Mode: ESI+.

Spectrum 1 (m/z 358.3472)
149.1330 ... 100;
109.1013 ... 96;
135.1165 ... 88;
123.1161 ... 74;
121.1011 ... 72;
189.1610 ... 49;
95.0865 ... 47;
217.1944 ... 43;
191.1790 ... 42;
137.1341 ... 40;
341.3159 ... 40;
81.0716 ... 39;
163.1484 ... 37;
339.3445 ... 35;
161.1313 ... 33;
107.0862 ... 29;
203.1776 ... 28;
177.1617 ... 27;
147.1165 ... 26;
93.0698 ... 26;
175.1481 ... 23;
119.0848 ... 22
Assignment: Composition C25H44N+; not identified further. RT 777 s.
Annotated peaks: 93.0698: C7H9+; 95.0865: C7H11+; 107.0862: C8H11+; 109.1013: C8H13+; 119.0848: C9H11+; 147.1165: C11H15+; 161.1313: C12H17+ (loss of C13H27N); 175.1481: C13H19+ (loss of C12H25N); 191.1790: C14H23+ (loss of C11H21N); 217.1944: C16H25+ (loss of C9H19N)

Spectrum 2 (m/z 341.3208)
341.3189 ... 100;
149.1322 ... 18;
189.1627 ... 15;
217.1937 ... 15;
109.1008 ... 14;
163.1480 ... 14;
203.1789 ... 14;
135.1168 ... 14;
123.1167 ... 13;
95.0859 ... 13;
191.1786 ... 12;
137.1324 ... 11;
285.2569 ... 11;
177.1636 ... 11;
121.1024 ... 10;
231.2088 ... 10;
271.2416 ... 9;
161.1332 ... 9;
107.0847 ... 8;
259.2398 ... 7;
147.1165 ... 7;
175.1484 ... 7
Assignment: Composition C25H41+; not identified further. RT 778 s.
Annotated peaks: 95.0859: C7H11+; 107.0847: C8H11+; 109.1008: C8H13+; 137.1324: C10H17+; 147.1165: C11H15+ (loss of C14H26); 161.1332: C12H17+ (loss of C13H24); 175.1484: C13H19+ (loss of C12H22); 177.1636: C13H21+ (loss of C12H20); 189.1627: C14H21+ (loss of C11H20); 191.1786: C14H23+ (loss of C11H18); 203.1789: C15H23+ (loss of C10H18); 217.1937: C16H25+ (loss of C9H16); 271.2416: C20H31+ (loss of C5H10); 285.2569: C21H33+ (loss of C4H8); 341.3189: C25H41+ (precursor)

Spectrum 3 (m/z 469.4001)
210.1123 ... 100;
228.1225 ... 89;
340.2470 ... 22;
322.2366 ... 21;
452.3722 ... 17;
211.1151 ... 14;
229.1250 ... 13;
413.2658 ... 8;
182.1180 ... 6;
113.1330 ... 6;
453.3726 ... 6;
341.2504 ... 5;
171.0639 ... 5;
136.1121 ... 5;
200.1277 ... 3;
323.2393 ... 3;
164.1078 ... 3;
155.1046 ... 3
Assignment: Ion formula probably C27H53N2O4+. RT 801 s.
Annotated peaks: 113.1330: C8H17+; 136.1121: C9H14N+; 171.0639: C8H11O4+; 182.1180: C10H16NO2+; 210.1123: C11H16NO3+; 228.1225: C11H18NO4+; 340.2470: C19H34NO4+ (loss of C8H19N); 452.3722: C27H50NO4+ (loss of NH3)

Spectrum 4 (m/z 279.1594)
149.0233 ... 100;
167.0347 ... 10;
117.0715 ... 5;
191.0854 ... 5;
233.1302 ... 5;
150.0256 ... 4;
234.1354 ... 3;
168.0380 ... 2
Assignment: Likely formula C16H22O4 ([M+H]+, ion C16H23O4+). Likely class: Benzene and substituted derivatives. RT 802 s.
Ranked candidates for C16H22O4 [M+H]+: 9% Diisobutyl phthalate, CC(C)COC(=O)c1ccccc1C(=O)OCC(C)C; 6% Dibutyl phthalate, CCCCOC(=O)c1ccccc1C(=O)OCCCC; 85% other
Annotated peaks: 149.0233: C8H5O3+ (loss of C8H18O); 167.0347: C8H7O4+ (loss of C8H16); 191.0854: C15H11+ (loss of CH12O4)

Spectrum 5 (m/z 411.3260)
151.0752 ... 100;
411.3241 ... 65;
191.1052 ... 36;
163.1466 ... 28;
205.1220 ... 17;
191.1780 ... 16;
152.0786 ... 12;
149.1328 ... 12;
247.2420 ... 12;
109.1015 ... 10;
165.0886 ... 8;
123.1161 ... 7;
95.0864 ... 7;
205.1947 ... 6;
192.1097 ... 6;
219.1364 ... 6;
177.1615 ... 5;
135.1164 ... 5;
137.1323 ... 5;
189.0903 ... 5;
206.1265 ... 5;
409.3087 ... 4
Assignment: Composition C28H43O2+; not identified further. Likely class: Prenol lipids. RT 823 s.
Annotated peaks: 95.0864: C7H11+; 109.1015: C8H13+; 137.1323: C10H17+; 151.0752: C9H11O2+; 189.0903: C12H13O2+; 191.1052: C12H15O2+; 191.1780: C14H23+; 205.1220: C13H17O2+; 205.1947: C15H25+; 219.1364: C14H19O2+ (loss of C14H24); 247.2420: C18H31+ (loss of C10H12O2); 411.3241: C28H43O2+ (precursor)

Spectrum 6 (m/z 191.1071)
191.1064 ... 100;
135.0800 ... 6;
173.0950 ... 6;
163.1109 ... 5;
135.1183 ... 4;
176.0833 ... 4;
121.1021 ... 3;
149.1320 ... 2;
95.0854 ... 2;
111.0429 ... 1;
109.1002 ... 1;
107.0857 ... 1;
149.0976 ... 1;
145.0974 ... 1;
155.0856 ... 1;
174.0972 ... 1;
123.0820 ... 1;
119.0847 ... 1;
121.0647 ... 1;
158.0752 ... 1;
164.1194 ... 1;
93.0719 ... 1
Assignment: Composition C12H15O2+; not identified further. RT 825 s.
Annotated peaks: 95.0854: C7H11+ (loss of C5H4O2); 107.0857: C8H11+ (loss of C4H4O2); 109.1002: C8H13+ (loss of C4H2O2); 111.0429: C6H7O2+ (loss of C6H8); 119.0847: C9H11+ (loss of C3H4O2); 121.0647: C8H9O+ (loss of C4H6O); 135.0800: C9H11O+ (loss of C3H4O); 155.0856: C12H11+ (loss of 2 H2O); 163.1109: C11H15O+ (loss of CO); 173.0950: C12H13O+ (loss of H2O); 176.0833: C11H12O2+•; 191.1064: C12H15O2+ (precursor)

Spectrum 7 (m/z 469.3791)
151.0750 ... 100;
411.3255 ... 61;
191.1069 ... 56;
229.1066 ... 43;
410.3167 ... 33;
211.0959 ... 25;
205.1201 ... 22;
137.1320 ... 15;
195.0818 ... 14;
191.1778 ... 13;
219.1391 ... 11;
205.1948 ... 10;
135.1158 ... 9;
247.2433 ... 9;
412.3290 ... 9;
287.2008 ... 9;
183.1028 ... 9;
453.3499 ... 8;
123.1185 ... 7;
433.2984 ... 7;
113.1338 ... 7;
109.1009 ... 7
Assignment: Composition C30H49N2O2+; not identified further. Another ion of the same compound would help confirm this. RT 828 s.
Annotated peaks: 109.1009: C8H13+; 137.1320: C10H17+; 151.0750: C9H11O2+; 191.1069: C12H15O2+; 205.1948: C15H25+; 219.1391: C14H19O2+; 247.2433: C18H31+; 287.2008: C19H27O2+ (loss of C11H22N2); 410.3167: C28H42O2+•; 411.3255: C28H43O2+ (loss of C2H6N2); 453.3499: C29H45N2O2+ (loss of CH4)

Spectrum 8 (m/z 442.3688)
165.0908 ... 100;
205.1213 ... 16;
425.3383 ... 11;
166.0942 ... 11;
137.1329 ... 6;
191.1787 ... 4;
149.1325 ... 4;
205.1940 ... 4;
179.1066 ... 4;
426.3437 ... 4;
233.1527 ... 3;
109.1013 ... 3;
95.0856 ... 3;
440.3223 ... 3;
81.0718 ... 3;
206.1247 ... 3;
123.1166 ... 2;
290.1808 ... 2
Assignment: Composition C29H48NO2+; not identified further. Likely class: Prenol lipids. RT 877 s.
Annotated peaks: 137.1329: C10H17+; 165.0908: C10H13O2+; 191.1787: C14H23+; 205.1213: C13H17O2+; 205.1940: C15H25+; 425.3383: C29H45O2+ (loss of NH3)

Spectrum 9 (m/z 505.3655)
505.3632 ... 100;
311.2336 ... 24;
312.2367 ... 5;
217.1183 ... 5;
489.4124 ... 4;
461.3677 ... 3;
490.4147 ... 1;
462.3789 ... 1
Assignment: Composition C32H50NaO3+; not identified further. Another ion of the same compound would help confirm this. RT 882 s.
Annotated peaks: 217.1183: C12H18NaO2+; 311.2336: C20H32NaO+ (loss of C12H18O2); 505.3632: C32H50NaO3+ (precursor)

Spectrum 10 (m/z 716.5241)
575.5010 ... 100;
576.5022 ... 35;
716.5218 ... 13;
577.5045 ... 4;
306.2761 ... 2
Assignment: [M+H]+ of PE 34:2, C39H74NO8P (rule-based lipid annotation). RT 967 s.
Annotated peaks: 575.5010: C37H67O4+ (loss of C2H8NO4P); 716.5218: C39H75NO8P+ (precursor)

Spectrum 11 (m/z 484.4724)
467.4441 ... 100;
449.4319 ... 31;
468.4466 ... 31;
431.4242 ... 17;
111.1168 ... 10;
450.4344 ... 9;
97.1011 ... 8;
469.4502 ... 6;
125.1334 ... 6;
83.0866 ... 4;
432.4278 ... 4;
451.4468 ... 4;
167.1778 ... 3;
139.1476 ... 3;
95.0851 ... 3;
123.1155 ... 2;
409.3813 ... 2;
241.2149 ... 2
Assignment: Likely formula C30H58O3 ([M+NH4]+, ion C30H62NO3+). RT 1016 s.
Annotated peaks: 83.0866: C6H11+; 97.1011: C7H13+; 111.1168: C8H15+; 125.1334: C9H17+; 431.4242: C30H55O+ (loss of 2 H2O + NH3); 449.4319: C30H57O2+ (loss of H2O + NH3); 467.4441: C30H59O3+ (loss of NH3)

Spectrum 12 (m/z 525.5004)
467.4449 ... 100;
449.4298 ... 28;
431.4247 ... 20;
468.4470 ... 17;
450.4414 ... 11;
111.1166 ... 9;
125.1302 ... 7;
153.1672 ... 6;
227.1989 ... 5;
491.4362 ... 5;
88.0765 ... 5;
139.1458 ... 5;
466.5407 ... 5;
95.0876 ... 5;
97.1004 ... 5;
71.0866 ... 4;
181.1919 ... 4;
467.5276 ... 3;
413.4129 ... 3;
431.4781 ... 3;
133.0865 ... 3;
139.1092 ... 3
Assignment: Composition C32H65N2O3+; not identified further. Another ion of the same compound would help confirm this. RT 1018 s.
Annotated peaks: 71.0866: C5H11+; 88.0765: C4H10NO+; 97.1004: C7H13+; 111.1166: C8H15+; 227.1989: C14H27O2+; 431.4247: C30H55O+ (loss of C2H10N2O2); 467.4449: C30H59O3+ (loss of C2H6N2)

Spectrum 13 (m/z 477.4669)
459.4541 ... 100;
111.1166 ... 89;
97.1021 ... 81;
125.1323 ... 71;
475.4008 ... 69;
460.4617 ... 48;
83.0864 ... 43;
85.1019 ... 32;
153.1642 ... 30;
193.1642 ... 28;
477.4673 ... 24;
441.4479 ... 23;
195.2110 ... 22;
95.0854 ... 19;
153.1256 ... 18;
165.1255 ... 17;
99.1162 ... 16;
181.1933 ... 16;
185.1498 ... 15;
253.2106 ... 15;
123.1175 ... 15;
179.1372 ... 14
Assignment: Ion formula probably C32H61O2+. RT 1035 s.
Annotated peaks: 83.0864: C6H11+; 85.1019: C6H13+; 95.0854: C7H11+; 97.1021: C7H13+; 99.1162: C7H15+; 111.1166: C8H15+; 125.1323: C9H17+; 153.1642: C11H21+; 195.2110: C14H27+; 441.4479: C32H57+ (loss of 2 H2O); 459.4541: C32H59O+ (loss of H2O); 477.4673: C32H61O2+ (precursor)

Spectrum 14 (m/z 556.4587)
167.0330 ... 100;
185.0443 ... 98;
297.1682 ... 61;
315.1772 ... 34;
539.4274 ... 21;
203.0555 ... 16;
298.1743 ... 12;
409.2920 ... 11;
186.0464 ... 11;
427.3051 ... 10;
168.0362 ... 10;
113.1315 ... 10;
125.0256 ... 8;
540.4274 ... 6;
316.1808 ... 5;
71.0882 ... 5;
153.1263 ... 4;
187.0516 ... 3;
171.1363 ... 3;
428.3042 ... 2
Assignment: Likely formula C32H58O6 ([M+NH4]+, ion C32H62NO6+). RT 1038 s.
Annotated peaks: 113.1315: C8H17+; 153.1263: C10H17O+; 167.0330: C8H7O4+; 185.0443: C8H9O5+; 203.0555: C8H11O6+; 297.1682: C16H25O5+; 427.3051: C24H43O6+ (loss of C8H19N); 539.4274: C32H59O6+ (loss of NH3); 540.4274: C31H58NO6+ (loss of CH4)

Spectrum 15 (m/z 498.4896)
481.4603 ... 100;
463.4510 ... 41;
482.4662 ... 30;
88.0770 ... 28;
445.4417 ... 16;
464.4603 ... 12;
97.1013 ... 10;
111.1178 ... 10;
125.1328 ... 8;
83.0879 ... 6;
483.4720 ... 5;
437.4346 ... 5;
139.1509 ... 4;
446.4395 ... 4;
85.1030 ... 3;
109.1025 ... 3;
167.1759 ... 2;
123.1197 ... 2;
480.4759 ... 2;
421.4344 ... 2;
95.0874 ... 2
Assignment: Composition C31H64NO3+; not identified further. RT 1057 s.
Annotated peaks: 97.1013: C7H13+; 111.1178: C8H15+; 125.1328: C9H17+; 437.4346: C29H57O2+ (loss of C2H7NO); 445.4417: C31H57O+ (loss of 2 H2O + NH3); 463.4510: C31H59O2+ (loss of H2O + NH3); 481.4603: C31H61O3+ (loss of NH3)

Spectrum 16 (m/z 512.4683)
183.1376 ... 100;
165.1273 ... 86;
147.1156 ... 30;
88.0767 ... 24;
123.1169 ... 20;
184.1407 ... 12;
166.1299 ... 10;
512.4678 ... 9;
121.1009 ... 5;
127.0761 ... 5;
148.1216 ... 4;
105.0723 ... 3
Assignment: The ion is best explained as C31H62NO4+. RT 1070 s.
Annotated peaks: 127.0761: C7H11O2+; 147.1156: C11H15+; 165.1273: C11H17O+; 183.1376: C11H19O2+; 512.4678: C31H62NO4+ (precursor)

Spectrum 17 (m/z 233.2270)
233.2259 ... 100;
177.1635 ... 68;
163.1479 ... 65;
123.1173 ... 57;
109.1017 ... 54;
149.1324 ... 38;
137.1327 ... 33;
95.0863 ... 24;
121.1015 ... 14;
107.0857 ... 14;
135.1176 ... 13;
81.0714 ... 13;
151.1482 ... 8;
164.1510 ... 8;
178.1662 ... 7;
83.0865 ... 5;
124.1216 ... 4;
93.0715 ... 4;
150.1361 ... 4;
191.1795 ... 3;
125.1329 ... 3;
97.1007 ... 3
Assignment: Composition C17H29+; not identified further. RT 1077 s.
Annotated peaks: 83.0865: C6H11+ (loss of C11H18); 95.0863: C7H11+ (loss of C10H18); 97.1007: C7H13+ (loss of C10H16); 107.0857: C8H11+ (loss of C9H18); 109.1017: C8H13+ (loss of C9H16); 125.1329: C9H17+ (loss of C8H12); 137.1327: C10H17+ (loss of C7H12); 151.1482: C11H19+ (loss of C6H10); 177.1635: C13H21+ (loss of C4H8); 191.1795: C14H23+ (loss of C3H6); 233.2259: C17H29+ (precursor)

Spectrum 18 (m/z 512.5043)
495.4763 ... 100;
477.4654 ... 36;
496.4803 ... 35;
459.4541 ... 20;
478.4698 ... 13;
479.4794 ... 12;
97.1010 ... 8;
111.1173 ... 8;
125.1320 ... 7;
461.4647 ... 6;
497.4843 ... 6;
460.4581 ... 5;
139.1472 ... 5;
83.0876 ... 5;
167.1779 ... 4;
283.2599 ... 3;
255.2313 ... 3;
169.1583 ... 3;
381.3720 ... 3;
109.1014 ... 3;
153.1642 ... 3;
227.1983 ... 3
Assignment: Likely formula C32H62O3 ([M+NH4]+, ion C32H66NO3+). RT 1090 s.
Annotated peaks: 97.1010: C7H13+; 111.1173: C8H15+; 125.1320: C9H17+; 139.1472: C10H19+; 459.4541: C32H59O+ (loss of 2 H2O + NH3); 477.4654: C32H61O2+ (loss of H2O + NH3); 495.4763: C32H63O3+ (loss of NH3)

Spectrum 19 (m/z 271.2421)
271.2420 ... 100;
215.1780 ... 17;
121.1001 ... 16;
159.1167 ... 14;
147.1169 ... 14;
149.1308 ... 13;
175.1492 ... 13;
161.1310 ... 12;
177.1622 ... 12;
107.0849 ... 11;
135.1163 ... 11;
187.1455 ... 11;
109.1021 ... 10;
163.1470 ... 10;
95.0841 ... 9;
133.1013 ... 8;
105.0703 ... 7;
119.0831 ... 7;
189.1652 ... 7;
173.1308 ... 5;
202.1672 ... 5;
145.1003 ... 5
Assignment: Composition C20H31+; not identified further. RT 1093 s.
Annotated peaks: 105.0703: C8H9+ (loss of C12H22); 107.0849: C8H11+ (loss of C12H20); 109.1021: C8H13+ (loss of C12H18); 133.1013: C10H13+ (loss of C10H18); 145.1003: C11H13+ (loss of C9H18); 147.1169: C11H15+ (loss of C9H16); 159.1167: C12H15+ (loss of C8H16); 175.1492: C13H19+ (loss of C7H12); 215.1780: C16H23+ (loss of C4H8); 271.2420: C20H31+ (precursor)

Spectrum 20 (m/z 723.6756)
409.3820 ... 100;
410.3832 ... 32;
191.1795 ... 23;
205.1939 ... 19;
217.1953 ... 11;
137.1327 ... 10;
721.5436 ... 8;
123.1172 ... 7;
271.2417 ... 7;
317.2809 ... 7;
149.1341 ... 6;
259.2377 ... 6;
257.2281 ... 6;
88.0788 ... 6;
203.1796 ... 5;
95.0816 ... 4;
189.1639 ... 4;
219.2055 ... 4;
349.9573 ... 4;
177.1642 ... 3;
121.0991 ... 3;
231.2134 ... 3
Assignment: Composition C48H87N2O2+; not identified further. Another ion of the same compound would help confirm this. RT 1099 s.
Annotated peaks: 137.1327: C10H17+; 191.1795: C14H23+; 203.1796: C15H23+; 205.1939: C15H25+; 217.1953: C16H25+; 259.2377: C14H31N2O2+; 271.2417: C20H31+; 409.3820: C30H49+

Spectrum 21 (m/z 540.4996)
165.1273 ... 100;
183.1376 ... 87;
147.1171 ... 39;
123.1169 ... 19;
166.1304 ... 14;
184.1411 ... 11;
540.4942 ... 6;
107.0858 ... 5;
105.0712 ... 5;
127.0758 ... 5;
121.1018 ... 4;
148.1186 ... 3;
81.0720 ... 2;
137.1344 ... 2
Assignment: Likely formula C33H62O4 ([M+NH4]+, ion C33H66NO4+). RT 1138 s.
Annotated peaks: 107.0858: C8H11+; 127.0758: C7H11O2+; 147.1171: C11H15+; 165.1273: C11H17O+; 183.1376: C11H19O2+; 540.4942: C33H66NO4+ (precursor)

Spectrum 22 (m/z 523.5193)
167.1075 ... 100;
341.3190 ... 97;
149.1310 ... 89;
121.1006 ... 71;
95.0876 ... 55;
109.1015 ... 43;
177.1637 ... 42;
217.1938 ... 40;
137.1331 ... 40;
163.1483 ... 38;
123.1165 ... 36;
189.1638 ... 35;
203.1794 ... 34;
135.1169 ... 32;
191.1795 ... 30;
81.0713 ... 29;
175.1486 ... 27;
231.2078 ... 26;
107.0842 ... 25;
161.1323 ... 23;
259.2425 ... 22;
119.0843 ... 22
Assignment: Composition C33H67N2O2+; not identified further. Another ion of the same compound would help confirm this. RT 1138 s.
Annotated peaks: 109.1015: C8H13+; 119.0843: C9H11+; 137.1331: C10H17+; 161.1323: C12H17+; 167.1075: C10H15O2+; 175.1486: C13H19+; 177.1637: C13H21+; 189.1638: C14H21+; 191.1795: C14H23+; 203.1794: C15H23+; 217.1938: C16H25+; 231.2078: C12H27N2O2+; 259.2425: C19H31+

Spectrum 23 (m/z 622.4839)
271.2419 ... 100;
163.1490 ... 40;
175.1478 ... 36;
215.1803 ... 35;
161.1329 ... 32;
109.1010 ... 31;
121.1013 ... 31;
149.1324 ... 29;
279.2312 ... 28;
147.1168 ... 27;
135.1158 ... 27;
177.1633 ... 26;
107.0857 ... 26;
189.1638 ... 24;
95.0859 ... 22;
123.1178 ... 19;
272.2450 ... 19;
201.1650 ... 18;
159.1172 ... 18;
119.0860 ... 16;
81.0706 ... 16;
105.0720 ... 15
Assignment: Likely formula C40H60O4 ([M+NH4]+, ion C40H64NO4+). RT 1139 s.
Annotated peaks: 81.0706: C6H9+; 95.0859: C7H11+; 107.0857: C8H11+; 109.1010: C8H13+; 119.0860: C9H11+; 147.1168: C11H15+; 159.1172: C12H15+; 161.1329: C12H17+; 175.1478: C13H19+; 177.1633: C13H21+; 189.1638: C14H21+; 201.1650: C15H21+; 215.1803: C16H23+; 271.2419: C20H31+; 279.2312: C18H31O2+

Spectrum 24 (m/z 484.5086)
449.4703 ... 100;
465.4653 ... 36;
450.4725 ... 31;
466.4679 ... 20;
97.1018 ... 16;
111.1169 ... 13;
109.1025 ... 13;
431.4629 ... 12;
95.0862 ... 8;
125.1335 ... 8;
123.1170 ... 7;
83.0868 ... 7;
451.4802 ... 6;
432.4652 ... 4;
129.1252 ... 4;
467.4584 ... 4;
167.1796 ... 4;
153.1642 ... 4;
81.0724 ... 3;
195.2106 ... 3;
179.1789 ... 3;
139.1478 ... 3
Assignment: Likely formula C31H62O2 ([M+NH4]+, ion C31H66NO2+). Likely class: Fatty Acyls. RT 1140 s.
Annotated peaks: 95.0862: C7H11+; 97.1018: C7H13+; 111.1169: C8H15+; 125.1335: C9H17+; 431.4629: C31H59+ (loss of 2 H2O + NH3); 449.4703: C31H61O+ (loss of H2O + NH3)

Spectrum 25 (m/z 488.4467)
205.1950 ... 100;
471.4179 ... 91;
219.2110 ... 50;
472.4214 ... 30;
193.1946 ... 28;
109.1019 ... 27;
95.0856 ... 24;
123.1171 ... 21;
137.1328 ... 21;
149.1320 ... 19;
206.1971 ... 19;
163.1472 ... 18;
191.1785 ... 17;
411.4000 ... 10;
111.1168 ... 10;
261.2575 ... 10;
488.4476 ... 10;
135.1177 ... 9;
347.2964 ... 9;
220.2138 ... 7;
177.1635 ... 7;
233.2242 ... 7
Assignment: Composition C32H58NO2+; not identified further. RT 1151 s.
Annotated peaks: 95.0856: C7H11+; 109.1019: C8H13+; 111.1168: C8H15+; 137.1328: C10H17+; 177.1635: C13H21+; 191.1785: C14H23+; 193.1946: C14H25+; 205.1950: C15H25+; 219.2110: C16H27+; 261.2575: C19H33+; 347.2964: C23H39O2+ (loss of C9H19N); 411.4000: C30H51+ (loss of C2H7NO2); 471.4179: C32H55O2+ (loss of NH3); 488.4476: C32H58NO2+ (precursor)

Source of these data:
Source given for the study: eudicotyledons
Acquired on: Maxis II q-TOF
Preparation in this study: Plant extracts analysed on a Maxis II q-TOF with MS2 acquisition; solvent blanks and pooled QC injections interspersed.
This injection: material: stem
Dataset: Various plant parts
Tags: Euphorbia, LC-MS
